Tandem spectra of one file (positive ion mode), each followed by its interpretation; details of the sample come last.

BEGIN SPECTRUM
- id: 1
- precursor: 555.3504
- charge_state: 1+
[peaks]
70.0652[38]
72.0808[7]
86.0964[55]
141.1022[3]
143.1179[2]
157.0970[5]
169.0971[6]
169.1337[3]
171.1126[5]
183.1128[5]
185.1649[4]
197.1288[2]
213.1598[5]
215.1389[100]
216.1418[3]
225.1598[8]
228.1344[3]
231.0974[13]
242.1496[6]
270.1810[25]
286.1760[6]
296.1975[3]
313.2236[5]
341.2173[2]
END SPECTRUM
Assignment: Main product ions: 215.1389 C10H19N2O3+, 86.0964 C5H12N+. Likely formula C26H46N6O7 ([M+H]+, ion C26H47N6O7+). Likely class: Polypeptides. Estimated probability 0.99. Retention time: 198 s.

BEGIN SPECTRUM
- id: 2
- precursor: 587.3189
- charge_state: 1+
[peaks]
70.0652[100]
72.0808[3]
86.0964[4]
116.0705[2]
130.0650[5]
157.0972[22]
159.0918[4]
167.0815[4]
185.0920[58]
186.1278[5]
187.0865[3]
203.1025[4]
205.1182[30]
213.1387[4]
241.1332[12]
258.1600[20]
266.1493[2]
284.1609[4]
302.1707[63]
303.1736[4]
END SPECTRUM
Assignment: Fragment formulas: 302.1707 C13H24N3O5+, 70.0652 C4H8N+. Ion formula C29H43N6O7+; adduct and structure open. Likely class: Polypeptides. Estimated probability 0.98. Retention time: 206 s.

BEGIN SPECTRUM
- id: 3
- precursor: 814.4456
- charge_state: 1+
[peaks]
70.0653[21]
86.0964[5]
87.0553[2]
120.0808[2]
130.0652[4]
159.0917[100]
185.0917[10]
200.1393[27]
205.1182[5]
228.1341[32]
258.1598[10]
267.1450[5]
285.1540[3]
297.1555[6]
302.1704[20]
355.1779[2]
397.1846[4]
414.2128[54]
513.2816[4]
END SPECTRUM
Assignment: Main product ions: 228.1341 C10H18N3O3+, 200.1393 C9H18N3O2+, 159.0917 C10H11N2+. Likely formula C39H59N9O10 ([M+H]+, ion C39H60N9O10+). Estimated probability 0.97. Retention time: 233 s.
Candidates for C39H59N9O10 [M+H]+, with the chance of each: CC(C)CC(NC(=O)C(N)CC(N)=O)C(=O)NC(Cc1c[nH]c2ccccc12)C(=O)NC(C(=O)N1CCCC1C(=O)NC(CO)C(=O)NC(C(=O)O)C(C)C)C(C)C (in silico) 0.11; something else 0.89

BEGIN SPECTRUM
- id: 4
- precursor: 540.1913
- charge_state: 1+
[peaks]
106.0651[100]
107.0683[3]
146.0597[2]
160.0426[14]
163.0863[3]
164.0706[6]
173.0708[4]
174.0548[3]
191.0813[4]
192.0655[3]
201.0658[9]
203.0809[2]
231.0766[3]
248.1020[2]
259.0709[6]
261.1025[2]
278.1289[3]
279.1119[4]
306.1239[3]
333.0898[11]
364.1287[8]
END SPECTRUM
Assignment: Likely formula C26H29N5O6S ([M+H]+, ion C26H30N5O6S+). Likely class: Peptidomimetics. Estimated probability 0.97. Retention time: 243 s.

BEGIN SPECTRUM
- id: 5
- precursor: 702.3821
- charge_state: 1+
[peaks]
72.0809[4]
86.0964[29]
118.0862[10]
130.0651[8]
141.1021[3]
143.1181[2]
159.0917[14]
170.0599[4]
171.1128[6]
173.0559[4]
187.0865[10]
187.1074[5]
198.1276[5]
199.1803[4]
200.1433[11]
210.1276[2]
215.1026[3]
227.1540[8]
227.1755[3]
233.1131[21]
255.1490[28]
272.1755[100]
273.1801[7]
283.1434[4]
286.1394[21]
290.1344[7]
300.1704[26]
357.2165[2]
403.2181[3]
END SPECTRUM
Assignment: Peaks explained: 272.1755 C16H22N3O+, 255.1490 C16H19N2O+, 86.0964 C5H12N+. Likely formula C34H51N7O9 ([M+H]+, ion C34H52N7O9+). Likely class: Polypeptides. Estimated probability 0.98. Retention time: 238 s.

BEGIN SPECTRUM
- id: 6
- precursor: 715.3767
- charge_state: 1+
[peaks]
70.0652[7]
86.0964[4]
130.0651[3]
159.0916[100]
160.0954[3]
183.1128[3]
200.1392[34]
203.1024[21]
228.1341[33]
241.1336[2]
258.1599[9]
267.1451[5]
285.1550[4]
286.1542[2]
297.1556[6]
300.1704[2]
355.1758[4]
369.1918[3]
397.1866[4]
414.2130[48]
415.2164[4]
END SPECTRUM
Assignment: Main product ions: 200.1392 C9H18N3O2+, 159.0916 C10H11N2+. Likely formula C34H50N8O9 ([M+H]+, ion C34H51N8O9+). Likely class: Polypeptides. Estimated probability 0.93. Retention time: 212 s.

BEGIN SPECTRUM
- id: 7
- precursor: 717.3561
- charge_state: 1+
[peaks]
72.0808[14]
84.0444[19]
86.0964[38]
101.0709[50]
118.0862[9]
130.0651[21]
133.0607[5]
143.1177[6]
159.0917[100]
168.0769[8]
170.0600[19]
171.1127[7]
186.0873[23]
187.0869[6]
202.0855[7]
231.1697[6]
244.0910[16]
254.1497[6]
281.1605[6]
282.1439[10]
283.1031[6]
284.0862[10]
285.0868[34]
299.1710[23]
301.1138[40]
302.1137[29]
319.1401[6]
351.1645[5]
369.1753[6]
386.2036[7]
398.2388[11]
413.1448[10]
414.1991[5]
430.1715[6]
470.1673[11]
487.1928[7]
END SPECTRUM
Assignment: Peaks explained: 302.1137 C15H16N3O4+, 285.0868 C15H13N2O4+, 186.0873 C7H12N3O3+, 159.0917 C10H11N2+, 101.0709 C4H9N2O+, 86.0964 C5H12N+. Likely formula C33H48N8O10 ([M+H]+, ion C33H49N8O10+). Likely class: Polypeptides. Estimated probability 0.98. Retention time: 203 s.
Candidates for C33H48N8O10 [M+H]+, with the chance of each: CC(C)CC(NC(=O)CNC(=O)C(CCC(N)=O)NC(=O)C(CC(=O)O)NC(=O)C(N)Cc1c[nH]c2ccccc12)C(=O)NC(C(=O)O)C(C)C (in silico) 0.12; something else 0.88

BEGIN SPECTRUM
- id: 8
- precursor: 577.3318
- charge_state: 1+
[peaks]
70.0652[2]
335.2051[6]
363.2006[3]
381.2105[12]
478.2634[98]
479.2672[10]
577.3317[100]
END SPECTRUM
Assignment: Fragments: 478.2634 C21H37N5NaO6+, 381.2105 C16H30N4NaO5+, 335.2051 C15H28N4NaO3+. Likely formula C26H46N6O7 ([M+Na]+, ion C26H46N6NaO7+). Likely class: Polypeptides. Estimated probability 0.99. Retention time: 198 s.

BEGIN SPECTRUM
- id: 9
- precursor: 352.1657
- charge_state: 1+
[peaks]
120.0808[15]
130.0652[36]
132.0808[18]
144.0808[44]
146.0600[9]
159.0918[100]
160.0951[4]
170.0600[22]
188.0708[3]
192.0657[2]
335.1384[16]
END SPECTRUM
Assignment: Marker ions: 159.0918 tryptophan immonium. [M+H]+, C20H21N3O3, NC(Cc1c[nH]c2ccccc12)C(=O)NC(Cc1ccccc1)C(=O)O, Trp-Phe [level 2]. Retention time: 217 s.

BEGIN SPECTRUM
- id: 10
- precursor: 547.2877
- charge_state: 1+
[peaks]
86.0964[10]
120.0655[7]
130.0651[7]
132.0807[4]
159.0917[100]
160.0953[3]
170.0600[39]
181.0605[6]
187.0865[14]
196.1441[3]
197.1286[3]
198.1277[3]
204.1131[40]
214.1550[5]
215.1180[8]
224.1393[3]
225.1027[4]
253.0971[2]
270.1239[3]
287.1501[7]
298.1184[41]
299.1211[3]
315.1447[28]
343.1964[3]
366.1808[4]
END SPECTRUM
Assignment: Fragment formulas: 298.1184 C16H16N3O3+, 204.1131 C11H14N3O+, 159.0917 C10H11N2+. Likely formula C26H38N6O7 ([M+H]+, ion C26H39N6O7+). Likely class: Polypeptides. Estimated probability 0.99. Retention time: 194 s.

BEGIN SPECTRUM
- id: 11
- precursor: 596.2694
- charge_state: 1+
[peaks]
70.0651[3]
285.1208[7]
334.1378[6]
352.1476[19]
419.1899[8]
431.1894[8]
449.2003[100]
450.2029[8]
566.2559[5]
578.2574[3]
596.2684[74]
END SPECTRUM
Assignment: No confident match or formula. Retention time: 234 s.

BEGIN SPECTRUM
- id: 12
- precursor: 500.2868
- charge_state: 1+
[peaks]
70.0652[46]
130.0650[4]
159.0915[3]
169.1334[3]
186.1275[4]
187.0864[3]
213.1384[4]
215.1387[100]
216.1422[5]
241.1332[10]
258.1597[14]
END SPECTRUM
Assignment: Ion formula C26H38N5O5+; adduct and structure open. Likely class: Polypeptides. Estimated probability 0.99. Retention time: 209 s.

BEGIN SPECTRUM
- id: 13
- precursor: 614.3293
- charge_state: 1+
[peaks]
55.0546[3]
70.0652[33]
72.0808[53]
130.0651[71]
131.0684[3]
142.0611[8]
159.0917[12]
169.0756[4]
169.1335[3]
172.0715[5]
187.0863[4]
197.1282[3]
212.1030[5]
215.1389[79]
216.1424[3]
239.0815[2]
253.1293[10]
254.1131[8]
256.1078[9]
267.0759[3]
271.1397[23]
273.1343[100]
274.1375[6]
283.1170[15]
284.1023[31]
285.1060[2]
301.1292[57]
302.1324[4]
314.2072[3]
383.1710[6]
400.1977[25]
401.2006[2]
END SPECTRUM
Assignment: Peaks explained: 301.1292 C15H17N4O3+, 273.1343 C14H17N4O2+, 215.1389 C10H19N2O3+, 130.0651 C9H8N+. Likely formula C30H43N7O7 ([M+H]+, ion C30H44N7O7+). Estimated probability 0.99. Retention time: 212 s.
Candidates for C30H43N7O7 [M+H]+, with the chance of each: CC(C)C(NC(=O)C1CCCN1C(=O)C(NC(=O)C(Cc1c[nH]c2ccccc12)NC(=O)C(N)CC(N)=O)C(C)C)C(=O)O (in silico) 0.20; something else 0.80

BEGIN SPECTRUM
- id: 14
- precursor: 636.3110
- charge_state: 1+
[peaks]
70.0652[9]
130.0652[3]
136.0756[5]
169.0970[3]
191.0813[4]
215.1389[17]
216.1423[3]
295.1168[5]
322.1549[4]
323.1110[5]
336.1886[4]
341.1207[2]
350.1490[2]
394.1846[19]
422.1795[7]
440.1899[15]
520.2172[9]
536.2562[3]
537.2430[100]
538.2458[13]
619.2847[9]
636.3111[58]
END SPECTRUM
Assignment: Assigned ions: 619.2847 C30H40N6NaO7+, 537.2430 C25H34N6NaO6+, 520.2172 C25H31N5NaO6+, 215.1389 C10H19N2O3+. Likely formula C30H43N7O7 ([M+Na]+, ion C30H43N7NaO7+). Likely class: Polypeptides. Estimated probability 0.98. Retention time: 213 s.
Candidates for C30H43N7O7 [M+Na]+, with the chance of each: CC(C)C(NC(=O)C1CCCN1C(=O)C(NC(=O)C(Cc1c[nH]c2ccccc12)NC(=O)C(N)CC(N)=O)C(C)C)C(=O)O (in silico) 0.17; something else 0.83

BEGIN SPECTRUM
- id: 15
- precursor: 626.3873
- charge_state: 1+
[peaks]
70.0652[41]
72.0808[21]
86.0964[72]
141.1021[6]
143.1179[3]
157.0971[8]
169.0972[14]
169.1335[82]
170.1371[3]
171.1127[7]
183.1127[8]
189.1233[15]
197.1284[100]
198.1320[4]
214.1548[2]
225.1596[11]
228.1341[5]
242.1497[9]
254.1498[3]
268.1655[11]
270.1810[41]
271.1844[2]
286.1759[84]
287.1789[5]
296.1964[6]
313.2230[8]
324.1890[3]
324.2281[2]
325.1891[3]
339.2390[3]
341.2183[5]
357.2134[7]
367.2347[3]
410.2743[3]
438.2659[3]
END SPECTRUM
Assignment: Fragment formulas: 286.1759 C13H24N3O4+, 197.1284 C10H17N2O2+, 169.1335 C9H17N2O+. Likely formula C29H51N7O8 ([M+H]+, ion C29H52N7O8+). Likely class: Polypeptides. Estimated probability 0.92. Retention time: 194 s.

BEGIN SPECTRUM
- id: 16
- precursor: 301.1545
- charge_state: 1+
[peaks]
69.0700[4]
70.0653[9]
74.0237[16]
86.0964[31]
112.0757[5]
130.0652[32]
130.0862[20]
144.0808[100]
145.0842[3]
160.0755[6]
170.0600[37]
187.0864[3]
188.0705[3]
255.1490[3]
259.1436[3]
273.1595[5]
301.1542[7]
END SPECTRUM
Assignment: Fragments: 170.0600 C11H8NO+, 144.0808 C10H10N+. Ion formula C17H21N2O3+; adduct and structure open. Estimated probability 0.99. Retention time: 202 s.

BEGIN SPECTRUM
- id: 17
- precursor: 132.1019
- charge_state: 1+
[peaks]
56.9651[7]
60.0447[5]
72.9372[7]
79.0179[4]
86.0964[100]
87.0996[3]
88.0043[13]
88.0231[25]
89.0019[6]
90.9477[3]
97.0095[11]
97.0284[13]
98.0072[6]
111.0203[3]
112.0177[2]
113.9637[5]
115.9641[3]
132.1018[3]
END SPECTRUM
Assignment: Fragment formulas: 86.0964 C5H12N+, 60.0447 C2H6NO+. Likely formula C6H13NO2 ([M+H]+, ion C6H14NO2+). Likely class: Carboxylic acids and derivatives. Estimated probability 0.96. Retention time: 239 s.
Candidates for C6H13NO2 [M+H]+, with the chance of each: Leucine, CC(C)CC(N)C(=O)O 0.49; Isoleucine, CCC(C)C(N)C(=O)O 0.08; Norleucine, CCCCC(N)C(=O)O 0.03; something else 0.40

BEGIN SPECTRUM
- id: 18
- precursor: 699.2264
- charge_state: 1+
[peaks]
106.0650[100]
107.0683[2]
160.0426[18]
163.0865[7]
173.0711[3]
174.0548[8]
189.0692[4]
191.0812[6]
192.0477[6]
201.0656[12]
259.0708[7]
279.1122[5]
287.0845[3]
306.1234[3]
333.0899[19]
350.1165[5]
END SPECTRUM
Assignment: Ion formula C32H39N6O8S2+; adduct and structure open. Likely class: Peptidomimetics. Estimated probability 0.99. Retention time: 243 s.

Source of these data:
Source given for the study: Mammalia
Acquired on: Q Exactive
Preparation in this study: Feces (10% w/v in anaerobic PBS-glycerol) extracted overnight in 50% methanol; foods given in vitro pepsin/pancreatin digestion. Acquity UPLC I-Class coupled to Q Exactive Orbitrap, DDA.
Material: in vitro digested food
Extract: 50% methanol
Method: LC-MS/MS, Q Exactive, DDA
Title: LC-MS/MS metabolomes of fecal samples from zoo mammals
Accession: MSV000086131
